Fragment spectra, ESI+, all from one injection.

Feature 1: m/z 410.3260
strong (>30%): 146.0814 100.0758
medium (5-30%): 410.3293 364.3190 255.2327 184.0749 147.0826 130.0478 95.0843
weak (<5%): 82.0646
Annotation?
C24H44NO4+; most likely C24H43NO4 as [M+H]+. No structure assigned. Class: Carboxylic acids and derivatives. Estimated probability 0.93. Eluted at 7.7 min.
Peak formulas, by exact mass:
  410.3293 = C24H44NO4+ (precursor)
  146.0814 = C6H12NO3+
  100.0758 = C5H10NO+
  82.0646 = C5H8N+

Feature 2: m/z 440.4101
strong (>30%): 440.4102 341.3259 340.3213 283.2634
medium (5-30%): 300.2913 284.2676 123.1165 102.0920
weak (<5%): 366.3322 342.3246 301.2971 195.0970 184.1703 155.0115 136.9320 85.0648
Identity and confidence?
C27H54NO3+; most likely C27H53NO3 as [M+H]+. No structure assigned. Class: Fatty Acyls. Estimated probability 0.97. Eluted at 7.9 min.
Possible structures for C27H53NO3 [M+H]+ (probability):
  0.21 CCCCCCCCCCCCCCCC(=O)OCCN1C(C)(C)CC(O)CC1(C)C (in silico)
  0.79 none of these
Peak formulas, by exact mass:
  440.4102 = C27H54NO3+ (precursor)
  340.3213 = C21H42NO2+
  283.2634 = C18H35O2+
  123.1165 = C9H15+
  102.0920 = C5H12NO+

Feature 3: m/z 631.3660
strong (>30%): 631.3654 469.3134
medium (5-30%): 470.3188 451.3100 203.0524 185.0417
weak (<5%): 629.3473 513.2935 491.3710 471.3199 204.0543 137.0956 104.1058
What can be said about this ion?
C30H56NaO12+; most likely C30H56O12 as [M+Na]+. No structure assigned. Estimated probability 0.97. Eluted at 7.8 min.
Peak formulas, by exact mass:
  631.3654 = C30H56NaO12+ (precursor)
  491.3710 = C28H52NaO5+
  469.3134 = C24H46NaO7+
  203.0524 = C6H12NaO6+
  185.0417 = C6H10NaO5+

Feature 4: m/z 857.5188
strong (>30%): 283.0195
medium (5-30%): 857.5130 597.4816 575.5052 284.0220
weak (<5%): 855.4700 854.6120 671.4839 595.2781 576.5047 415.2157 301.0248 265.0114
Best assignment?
C43H79NaO13P+; most likely C43H79O13P as [M+Na]+. No structure assigned. Estimated probability 0.98. Eluted at 7.8 min.
Peak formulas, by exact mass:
  857.5130 = C43H79NaO13P+ (precursor)
  283.0195 = C6H13NaO9P+

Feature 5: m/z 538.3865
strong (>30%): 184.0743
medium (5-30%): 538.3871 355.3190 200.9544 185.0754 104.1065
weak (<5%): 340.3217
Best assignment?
LPC 19:0, C27H56NO7P, [M+H]+; lysophosphatidylcholine by its class-specific fragments. Eluted at 8.0 min.
Peak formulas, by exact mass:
  538.3871 = C27H57NO7P+ (precursor)
  340.3217 = C21H42NO2+
  104.1065 = C5H14NO+

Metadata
Source given for the study: food metagenome
Instrument: maXis
Preparation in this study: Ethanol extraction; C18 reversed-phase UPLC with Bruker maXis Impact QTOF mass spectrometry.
Extract: ethanol
Method: C18 RP-UPLC, Bruker maXis Impact QTOF
Material: food
Data set: ONR - Human Diet - QTOF
Tags: food
